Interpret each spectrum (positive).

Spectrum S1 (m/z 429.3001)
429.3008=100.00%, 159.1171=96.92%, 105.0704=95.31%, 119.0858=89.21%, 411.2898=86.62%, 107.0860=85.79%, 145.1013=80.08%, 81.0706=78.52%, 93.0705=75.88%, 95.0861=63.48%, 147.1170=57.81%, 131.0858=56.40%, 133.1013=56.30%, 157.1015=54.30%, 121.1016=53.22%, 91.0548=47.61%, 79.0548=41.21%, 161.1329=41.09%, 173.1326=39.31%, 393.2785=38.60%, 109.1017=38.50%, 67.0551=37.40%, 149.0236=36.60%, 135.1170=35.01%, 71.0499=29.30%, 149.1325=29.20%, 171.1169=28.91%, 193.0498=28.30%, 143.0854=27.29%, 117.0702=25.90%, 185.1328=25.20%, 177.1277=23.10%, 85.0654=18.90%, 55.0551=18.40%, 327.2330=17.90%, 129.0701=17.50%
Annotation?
Ion formula C27H41O4+; adduct and structure open. Class: Steroids and steroid derivatives. Collision energy 27.5.
Peaks:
  429.3008: C27H41O4+ precursor
  411.2898: C27H39O3+ (H2O lost)
  393.2785: C27H37O2+ (2 H2O lost)
  327.2330: C22H31O2+
  193.0498: C10H9O4+
  185.1328: C14H17+
  177.1277: C12H17O+
  173.1326: C13H17+
  171.1169: C13H15+
  161.1329: C12H17+
  159.1171: C12H15+
  157.1015: C12H13+
  149.1325: C11H17+
  149.0236: C8H5O3+
  147.1170: C11H15+
  145.1013: C11H13+
  143.0854: C11H11+
  135.1170: C10H15+
  133.1013: C10H13+
  131.0858: C10H11+
  129.0701: C10H9+
  121.1016: C9H13+
  119.0858: C9H11+
  117.0702: C9H9+
  109.1017: C8H13+
  107.0860: C8H11+
  105.0704: C8H9+
  95.0861: C7H11+
  93.0705: C7H9+
  91.0548: C7H7+
  85.0654: C5H9O+
  81.0706: C6H9+
  79.0548: C6H7+
  71.0499: C4H7O+
  67.0551: C5H7+
  55.0551: C4H7+

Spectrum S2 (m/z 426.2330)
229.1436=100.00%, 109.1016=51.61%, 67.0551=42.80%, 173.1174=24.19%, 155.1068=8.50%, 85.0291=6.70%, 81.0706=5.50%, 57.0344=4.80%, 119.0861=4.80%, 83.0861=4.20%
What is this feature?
Likely formula C18H32O10 ([M+NH4]+, ion C18H36NO10+). Collision energy 27.5.
Peaks:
  229.1436: C12H21O4+
  173.1174: C9H17O3+
  155.1068: C9H15O2+
  119.0861: C9H11+
  109.1016: C8H13+
  85.0291: C4H5O2+
  83.0861: C6H11+
  81.0706: C6H9+
  67.0551: C5H7+
  57.0344: C3H5O+

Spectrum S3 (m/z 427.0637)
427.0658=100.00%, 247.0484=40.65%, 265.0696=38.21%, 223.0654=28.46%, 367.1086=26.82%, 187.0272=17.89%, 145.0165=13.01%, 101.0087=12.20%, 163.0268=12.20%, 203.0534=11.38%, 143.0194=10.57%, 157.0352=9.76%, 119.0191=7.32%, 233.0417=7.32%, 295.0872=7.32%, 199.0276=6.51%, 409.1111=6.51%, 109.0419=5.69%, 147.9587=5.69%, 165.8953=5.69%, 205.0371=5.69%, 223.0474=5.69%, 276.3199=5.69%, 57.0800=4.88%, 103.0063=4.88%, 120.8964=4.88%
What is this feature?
Unknown. Collision energy 27.5.

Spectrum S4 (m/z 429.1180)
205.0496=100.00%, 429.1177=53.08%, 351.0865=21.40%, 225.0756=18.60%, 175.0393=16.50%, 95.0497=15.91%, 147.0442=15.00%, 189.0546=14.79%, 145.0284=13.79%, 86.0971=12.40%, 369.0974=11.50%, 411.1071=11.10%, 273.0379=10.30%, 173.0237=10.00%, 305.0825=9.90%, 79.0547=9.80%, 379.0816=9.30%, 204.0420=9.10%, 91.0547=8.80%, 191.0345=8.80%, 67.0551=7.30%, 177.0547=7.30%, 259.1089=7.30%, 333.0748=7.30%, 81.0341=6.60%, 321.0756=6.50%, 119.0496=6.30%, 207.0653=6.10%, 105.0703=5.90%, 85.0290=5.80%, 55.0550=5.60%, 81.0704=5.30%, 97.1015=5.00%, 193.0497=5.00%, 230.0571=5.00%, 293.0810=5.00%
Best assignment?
Precursor ion composition C22H21O9+; no structure assigned. Collision energy 27.5.
Peaks:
  429.1177: C22H21O9+ precursor
  411.1071: C22H19O8+ (H2O lost)
  379.0816: C21H15O7+ (CH6O2 lost)
  369.0974: C20H17O7+ (C2H4O2 lost)
  351.0865: C20H15O6+ (C2H6O3 lost)
  321.0756: C19H13O5+
  305.0825: C19H13O4+
  293.0810: C18H13O4+
  225.0756: C11H13O5+
  207.0653: C11H11O4+
  205.0496: C11H9O4+
  193.0497: C10H9O4+
  191.0345: C10H7O4+
  189.0546: C11H9O3+
  177.0547: C10H9O3+
  175.0393: C10H7O3+
  147.0442: C9H7O2+
  145.0284: C9H5O2+
  119.0496: C8H7O+
  105.0703: C8H9+
  97.1015: C7H13+
  95.0497: C6H7O+
  91.0547: C7H7+
  85.0290: C4H5O2+
  81.0704: C6H9+
  81.0341: C5H5O+
  79.0547: C6H7+
  67.0551: C5H7+
  55.0550: C4H7+

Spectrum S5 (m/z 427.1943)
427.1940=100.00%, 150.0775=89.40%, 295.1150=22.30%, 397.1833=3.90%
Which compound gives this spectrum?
Not annotated. Collision energy 27.5.

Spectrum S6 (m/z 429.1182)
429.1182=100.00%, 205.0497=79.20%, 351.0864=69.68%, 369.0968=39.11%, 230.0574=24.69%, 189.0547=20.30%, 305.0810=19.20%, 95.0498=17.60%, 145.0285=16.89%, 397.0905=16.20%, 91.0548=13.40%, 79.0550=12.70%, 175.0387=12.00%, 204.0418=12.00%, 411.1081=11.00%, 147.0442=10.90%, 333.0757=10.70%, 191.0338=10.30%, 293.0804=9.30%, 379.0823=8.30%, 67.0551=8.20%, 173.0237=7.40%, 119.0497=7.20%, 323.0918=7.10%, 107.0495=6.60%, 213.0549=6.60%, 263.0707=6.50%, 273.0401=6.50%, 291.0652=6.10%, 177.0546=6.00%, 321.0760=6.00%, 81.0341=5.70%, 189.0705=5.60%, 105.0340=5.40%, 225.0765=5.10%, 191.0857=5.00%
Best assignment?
Ion formula C22H21O9+; adduct and structure open. Collision energy 27.5.
Peaks:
  429.1182: C22H21O9+ precursor
  411.1081: C22H19O8+ (H2O lost)
  379.0823: C21H15O7+ (CH6O2 lost)
  369.0968: C20H17O7+ (C2H4O2 lost)
  351.0864: C20H15O6+ (C2H6O3 lost)
  333.0757: C20H13O5+ (C2H8O4 lost)
  323.0918: C19H15O5+
  321.0760: C19H13O5+
  305.0810: C19H13O4+
  291.0652: C18H11O4+
  273.0401: C14H9O6+
  263.0707: C17H11O3+
  230.0574: C13H10O4+•
  225.0765: C11H13O5+
  213.0549: C13H9O3+
  205.0497: C11H9O4+
  204.0418: C11H8O4+•
  191.0857: C15H11+
  191.0338: C10H7O4+
  189.0705: C15H9+
  189.0547: C11H9O3+
  177.0546: C10H9O3+
  175.0387: C10H7O3+
  147.0442: C9H7O2+
  145.0285: C9H5O2+
  119.0497: C8H7O+
  107.0495: C7H7O+
  105.0340: C7H5O+
  95.0498: C6H7O+
  91.0548: C7H7+
  81.0341: C5H5O+
  79.0550: C6H7+
  67.0551: C5H7+

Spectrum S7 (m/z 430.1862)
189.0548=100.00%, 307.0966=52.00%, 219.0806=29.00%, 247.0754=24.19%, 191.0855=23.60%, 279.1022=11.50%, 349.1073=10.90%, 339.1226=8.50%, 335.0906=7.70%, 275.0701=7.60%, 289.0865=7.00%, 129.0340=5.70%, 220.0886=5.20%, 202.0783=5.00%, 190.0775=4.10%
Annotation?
Unassigned. Collision energy 27.5.

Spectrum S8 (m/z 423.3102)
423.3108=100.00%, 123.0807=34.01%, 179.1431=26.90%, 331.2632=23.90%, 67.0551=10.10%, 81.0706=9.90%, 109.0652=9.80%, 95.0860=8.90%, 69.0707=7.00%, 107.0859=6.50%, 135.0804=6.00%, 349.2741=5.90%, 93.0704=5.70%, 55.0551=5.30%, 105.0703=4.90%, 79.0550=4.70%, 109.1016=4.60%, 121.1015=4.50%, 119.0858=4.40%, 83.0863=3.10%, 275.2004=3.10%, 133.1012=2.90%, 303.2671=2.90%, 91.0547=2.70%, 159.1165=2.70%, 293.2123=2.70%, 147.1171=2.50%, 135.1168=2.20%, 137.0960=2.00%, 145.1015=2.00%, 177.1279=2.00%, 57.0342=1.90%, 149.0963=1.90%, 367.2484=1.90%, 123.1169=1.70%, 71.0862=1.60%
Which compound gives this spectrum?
Likely formula C25H42O5 ([M+H]+, ion C25H43O5+). Collision energy 27.5.
Peaks:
  423.3108: C25H43O5+ precursor
  367.2484: C21H35O5+ (C4H8 lost)
  349.2741: C22H37O3+ (C3H6O2 lost)
  331.2632: C22H35O2+ (C3H8O3 lost)
  293.2123: C18H29O3+
  275.2004: C18H27O2+
  179.1431: C12H19O+
  177.1279: C12H17O+
  159.1165: C12H15+
  149.0963: C10H13O+
  147.1171: C11H15+
  145.1015: C11H13+
  137.0960: C9H13O+
  135.1168: C10H15+
  135.0804: C9H11O+
  133.1012: C10H13+
  123.1169: C9H15+
  123.0807: C8H11O+
  121.1015: C9H13+
  119.0858: C9H11+
  109.1016: C8H13+
  109.0652: C7H9O+
  107.0859: C8H11+
  105.0703: C8H9+
  95.0860: C7H11+
  93.0704: C7H9+
  91.0547: C7H7+
  83.0863: C6H11+
  81.0706: C6H9+
  79.0550: C6H7+
  71.0862: C5H11+
  69.0707: C5H9+
  67.0551: C5H7+
  57.0342: C3H5O+
  55.0551: C4H7+
Chance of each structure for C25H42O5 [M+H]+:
  16% CCCCCc1oc(C=CCCCCCCCCC(=O)OCC(O)CO)c(C)c1C (in silico)
  84% not listed

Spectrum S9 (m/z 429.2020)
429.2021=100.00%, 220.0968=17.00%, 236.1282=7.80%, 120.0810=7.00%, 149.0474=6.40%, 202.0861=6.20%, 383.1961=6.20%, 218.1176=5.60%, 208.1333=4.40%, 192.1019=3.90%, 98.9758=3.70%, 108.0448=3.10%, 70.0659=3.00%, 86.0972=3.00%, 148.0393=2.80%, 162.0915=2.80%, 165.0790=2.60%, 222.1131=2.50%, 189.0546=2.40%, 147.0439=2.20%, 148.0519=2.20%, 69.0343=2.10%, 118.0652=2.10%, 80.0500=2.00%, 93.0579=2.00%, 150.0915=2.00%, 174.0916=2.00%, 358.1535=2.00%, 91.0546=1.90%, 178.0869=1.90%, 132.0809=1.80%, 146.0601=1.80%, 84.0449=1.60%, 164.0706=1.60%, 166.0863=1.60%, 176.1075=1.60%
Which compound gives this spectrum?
Ion formula probably C23H29N2O6+. Collision energy 27.5.
Peaks:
  429.2021: C23H29N2O6+ precursor
  358.1535: C19H22N2O5+•
  236.1282: C13H18NO3+
  222.1131: C12H16NO3+
  220.0968: C12H14NO3+
  218.1176: C13H16NO2+
  208.1333: C12H18NO2+
  202.0861: C12H12NO2+
  192.1019: C11H14NO2+
  189.0546: C11H9O3+
  178.0869: C10H12NO2+
  176.1075: C11H14NO+
  174.0916: C11H12NO+
  166.0863: C9H12NO2+
  165.0790: C9H11NO2+•
  164.0706: C9H10NO2+
  162.0915: C10H12NO+
  150.0915: C9H12NO+
  149.0474: C8H7NO2+•
  148.0519: C9H8O2+•
  148.0393: C8H6NO2+
  147.0439: C9H7O2+
  146.0601: C9H8NO+
  132.0809: C9H10N+
  120.0810: C8H10N+
  118.0652: C8H8N+
  108.0448: C6H6NO+
  93.0579: C6H7N+•
  91.0546: C7H7+
  86.0972: C5H12N+
  84.0449: C4H6NO+
  80.0500: C5H6N+
  70.0659: C4H8N+
  69.0343: C4H5O+

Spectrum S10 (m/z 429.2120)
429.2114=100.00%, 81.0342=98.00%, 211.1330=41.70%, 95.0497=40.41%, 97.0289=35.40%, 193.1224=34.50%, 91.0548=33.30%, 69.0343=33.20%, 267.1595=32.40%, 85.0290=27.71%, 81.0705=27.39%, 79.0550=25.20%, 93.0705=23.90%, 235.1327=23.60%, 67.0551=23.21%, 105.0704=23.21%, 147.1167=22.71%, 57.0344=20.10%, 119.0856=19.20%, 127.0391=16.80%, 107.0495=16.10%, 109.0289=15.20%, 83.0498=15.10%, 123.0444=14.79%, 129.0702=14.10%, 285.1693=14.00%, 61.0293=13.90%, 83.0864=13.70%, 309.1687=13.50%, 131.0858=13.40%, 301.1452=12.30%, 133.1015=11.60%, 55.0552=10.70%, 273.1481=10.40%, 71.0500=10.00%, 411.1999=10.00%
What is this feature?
Ion formula C21H33O9+; adduct and structure open. Collision energy 27.5.
Peaks:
  429.2114: C21H33O9+ precursor
  285.1693: C15H25O5+
  267.1595: C15H23O4+
  235.1327: C14H19O3+
  211.1330: C12H19O3+
  193.1224: C12H17O2+
  147.1167: C11H15+
  133.1015: C10H13+
  131.0858: C10H11+
  129.0702: C10H9+
  127.0391: C6H7O3+
  123.0444: C7H7O2+
  119.0856: C9H11+
  109.0289: C6H5O2+
  107.0495: C7H7O+
  105.0704: C8H9+
  97.0289: C5H5O2+
  95.0497: C6H7O+
  93.0705: C7H9+
  91.0548: C7H7+
  85.0290: C4H5O2+
  83.0864: C6H11+
  83.0498: C5H7O+
  81.0705: C6H9+
  81.0342: C5H5O+
  79.0550: C6H7+
  71.0500: C4H7O+
  69.0343: C4H5O+
  67.0551: C5H7+
  61.0293: C2H5O2+
  57.0344: C3H5O+
  55.0552: C4H7+

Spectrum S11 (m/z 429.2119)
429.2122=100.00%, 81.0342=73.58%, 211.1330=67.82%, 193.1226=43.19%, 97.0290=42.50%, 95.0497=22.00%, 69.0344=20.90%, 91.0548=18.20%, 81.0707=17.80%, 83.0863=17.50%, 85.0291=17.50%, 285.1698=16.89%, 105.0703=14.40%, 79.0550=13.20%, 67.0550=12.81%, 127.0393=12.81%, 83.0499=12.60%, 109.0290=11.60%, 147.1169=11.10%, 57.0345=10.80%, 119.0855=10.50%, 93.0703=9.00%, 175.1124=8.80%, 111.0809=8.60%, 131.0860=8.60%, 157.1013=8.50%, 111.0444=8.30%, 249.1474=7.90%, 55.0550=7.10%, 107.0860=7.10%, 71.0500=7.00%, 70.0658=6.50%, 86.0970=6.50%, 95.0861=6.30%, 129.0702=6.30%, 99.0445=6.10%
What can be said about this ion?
Ion formula C21H33O9+; adduct and structure open. Collision energy 27.5.
Peaks:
  429.2122: C21H33O9+ precursor
  285.1698: C15H25O5+
  211.1330: C12H19O3+
  193.1226: C12H17O2+
  175.1124: C12H15O+
  157.1013: C12H13+
  147.1169: C11H15+
  131.0860: C10H11+
  129.0702: C10H9+
  127.0393: C6H7O3+
  119.0855: C9H11+
  111.0809: C7H11O+
  111.0444: C6H7O2+
  109.0290: C6H5O2+
  107.0860: C8H11+
  105.0703: C8H9+
  99.0445: C5H7O2+
  97.0290: C5H5O2+
  95.0861: C7H11+
  95.0497: C6H7O+
  93.0703: C7H9+
  91.0548: C7H7+
  85.0291: C4H5O2+
  83.0863: C6H11+
  83.0499: C5H7O+
  81.0707: C6H9+
  81.0342: C5H5O+
  79.0550: C6H7+
  71.0500: C4H7O+
  69.0344: C4H5O+
  67.0550: C5H7+
  57.0345: C3H5O+
  55.0550: C4H7+

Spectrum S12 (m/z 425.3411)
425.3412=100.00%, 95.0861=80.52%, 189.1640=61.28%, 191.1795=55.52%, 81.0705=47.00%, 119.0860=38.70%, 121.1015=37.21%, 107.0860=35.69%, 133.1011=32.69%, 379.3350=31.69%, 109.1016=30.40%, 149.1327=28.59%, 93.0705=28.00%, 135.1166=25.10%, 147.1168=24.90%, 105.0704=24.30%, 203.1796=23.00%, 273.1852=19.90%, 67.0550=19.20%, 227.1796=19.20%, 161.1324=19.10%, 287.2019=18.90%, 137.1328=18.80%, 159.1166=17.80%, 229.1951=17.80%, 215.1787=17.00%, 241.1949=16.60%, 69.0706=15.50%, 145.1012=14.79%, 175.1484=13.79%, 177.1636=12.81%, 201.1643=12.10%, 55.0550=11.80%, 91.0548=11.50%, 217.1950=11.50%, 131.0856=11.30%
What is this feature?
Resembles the [M+H-H2O]+ spectrum of Ursolic acid (CC1CCC2(C(=O)O)CCC3(C)C(=CCC4C5(C)CCC(O)C(C)(C)C5CCC43C)C2C1C, m/z 439.3571); the precursor differs by -CH2. Ion formula C29H45O2+. The link is tentative. Collision energy 27.5.
Peaks:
  425.3412: C29H45O2+ precursor
  229.1951: C17H25+
  217.1950: C16H25+
  203.1796: C15H23+
  201.1643: C15H21+
  191.1795: C14H23+
  189.1640: C14H21+
  177.1636: C13H21+
  175.1484: C13H19+
  161.1324: C12H17+
  159.1166: C12H15+
  149.1327: C11H17+
  147.1168: C11H15+
  145.1012: C11H13+
  137.1328: C10H17+
  135.1166: C10H15+
  133.1011: C10H13+
  131.0856: C10H11+
  121.1015: C9H13+
  119.0860: C9H11+
  109.1016: C8H13+
  107.0860: C8H11+
  105.0704: C8H9+
  95.0861: C7H11+
  93.0705: C7H9+
  91.0548: C7H7+
  81.0705: C6H9+
  69.0706: C5H9+
  67.0550: C5H7+
  55.0550: C4H7+

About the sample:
Source given for the study: Gardenia jasminoides
Mass spectrometer: Q Exactive
Project: Reference metabolome of Gardenia jasminoides, several tissues, redundant spectra removed
